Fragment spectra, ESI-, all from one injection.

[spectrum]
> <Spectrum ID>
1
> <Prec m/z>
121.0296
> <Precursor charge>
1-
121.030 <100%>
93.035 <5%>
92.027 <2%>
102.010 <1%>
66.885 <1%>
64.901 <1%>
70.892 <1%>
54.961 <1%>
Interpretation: C7H5O2-; most likely C7H6O2 as [M-H]-. No structure assigned. Observed at 1497 s.
Structure candidates for C7H6O2 [M-H]-, most likely first: 4-hydroxybenzaldehyde, O=Cc1ccc(O)cc1, p=0.30; 2-Hydroxybenzaldehyde, O=Cc1ccccc1O, p=0.10; 3-Hydroxybenzaldehyde, O=Cc1cccc(O)c1, p=0.06; not listed, p=0.54
Annotated peaks: 92.027 C6H4O-•; 93.035 C6H5O-; 121.030 C7H5O2- precursor

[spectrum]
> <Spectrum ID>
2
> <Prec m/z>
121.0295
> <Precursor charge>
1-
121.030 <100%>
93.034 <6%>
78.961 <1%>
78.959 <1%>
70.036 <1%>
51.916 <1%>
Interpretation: C7H5O2-; most likely C7H6O2 as [M-H]-. No structure assigned. Observed at 1552 s.
Structure candidates for C7H6O2 [M-H]-, most likely first: 3-Hydroxybenzaldehyde, O=Cc1cccc(O)c1, p=0.31; 2-Hydroxybenzaldehyde, O=Cc1ccccc1O, p=0.04; not listed, p=0.65
Annotated peaks: 93.034 C6H5O-; 121.030 C7H5O2- precursor

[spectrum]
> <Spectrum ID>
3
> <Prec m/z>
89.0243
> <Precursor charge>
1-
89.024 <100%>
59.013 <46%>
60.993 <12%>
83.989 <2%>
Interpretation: C3H5O3-; most likely C3H6O3 as [M-H]-. No structure assigned. Observed at 1559 s.
Structure candidates for C3H6O3 [M-H]-, most likely first: Methoxyacetic acid, COCC(=O)O, p=0.30; 2-methyloxirane-2,3-diol, CC1(O)OC1O, p=0.09; 3-hydroxypropionic acid, O=C(O)CCO, p=0.08; not listed, p=0.53
Annotated peaks: 59.013 C2H3O2-; 60.993 CHO3-; 89.024 C3H5O3- precursor

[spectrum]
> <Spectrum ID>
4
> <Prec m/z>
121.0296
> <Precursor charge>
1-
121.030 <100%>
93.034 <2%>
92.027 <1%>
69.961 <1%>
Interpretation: C7H5O2-; most likely C7H6O2 as [M-H]-. No structure assigned. Observed at 1608 s.
Structure candidates for C7H6O2 [M-H]-, most likely first: 3-Hydroxybenzaldehyde, O=Cc1cccc(O)c1, p=0.30; 4-hydroxybenzaldehyde, O=Cc1ccc(O)cc1, p=0.14; 2-Hydroxybenzaldehyde, O=Cc1ccccc1O, p=0.12; not listed, p=0.44
Annotated peaks: 92.027 C6H4O-•; 93.034 C6H5O-; 121.030 C7H5O2- precursor

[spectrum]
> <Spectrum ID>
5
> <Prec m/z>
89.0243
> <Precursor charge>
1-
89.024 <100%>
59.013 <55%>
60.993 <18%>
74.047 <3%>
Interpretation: C3H5O3-; most likely C3H6O3 as [M-H]-. No structure assigned. Observed at 1626 s.
Structure candidates for C3H6O3 [M-H]-, most likely first: 3-hydroxypropionic acid, O=C(O)CCO, p=0.16; oxetane-2,2-diol, OC1(O)CCO1, p=0.10; Methoxyacetic acid, COCC(=O)O, p=0.08; 3-(hydroxymethyl)oxiran-2-ol, OCC1OC1O, p=0.08; 2-methyloxirane-2,3-diol, CC1(O)OC1O, p=0.07; not listed, p=0.51
Annotated peaks: 59.013 C2H3O2-; 60.993 CHO3-; 89.024 C3H5O3- precursor

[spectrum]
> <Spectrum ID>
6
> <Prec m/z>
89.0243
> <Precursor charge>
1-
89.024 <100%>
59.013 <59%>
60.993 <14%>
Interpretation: C3H5O3-; most likely C3H6O3 as [M-H]-. No structure assigned. Observed at 1634 s.
Structure candidates for C3H6O3 [M-H]-, most likely first: 3-hydroxypropionic acid, O=C(O)CCO, p=0.30; Methoxyacetic acid, COCC(=O)O, p=0.10; 2-methyloxirane-2,3-diol, CC1(O)OC1O, p=0.09; not listed, p=0.51
Annotated peaks: 59.013 C2H3O2-; 60.993 CHO3-; 89.024 C3H5O3- precursor

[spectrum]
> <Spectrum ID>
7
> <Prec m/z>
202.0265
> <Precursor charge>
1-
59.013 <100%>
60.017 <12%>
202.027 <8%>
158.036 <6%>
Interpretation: Unassigned. Observed at 1673 s.

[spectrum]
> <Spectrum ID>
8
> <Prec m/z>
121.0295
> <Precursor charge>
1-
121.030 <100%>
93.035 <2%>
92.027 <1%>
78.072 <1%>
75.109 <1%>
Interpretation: C7H5O2-; most likely C7H6O2 as [M-H]-. No structure assigned. Observed at 1683 s.
Structure candidates for C7H6O2 [M-H]-, most likely first: 3-Hydroxybenzaldehyde, O=Cc1cccc(O)c1, p=0.34; 4-hydroxybenzaldehyde, O=Cc1ccc(O)cc1, p=0.09; 2-Hydroxybenzaldehyde, O=Cc1ccccc1O, p=0.07; not listed, p=0.50
Annotated peaks: 92.027 C6H4O-•; 93.035 C6H5O-; 121.030 C7H5O2- precursor

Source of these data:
Species: Mus musculus
Acquired on: Thermo Exactive Plus Orbitrap
Preparation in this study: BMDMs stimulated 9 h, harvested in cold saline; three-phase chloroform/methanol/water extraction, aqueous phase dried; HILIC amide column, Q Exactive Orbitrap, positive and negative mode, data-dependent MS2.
Run details: time: 9 h; treatment: cystine starvation plus LPS; material: bone marrow-derived macrophages; genotype: wild type; method: HILIC, negative mode
Title: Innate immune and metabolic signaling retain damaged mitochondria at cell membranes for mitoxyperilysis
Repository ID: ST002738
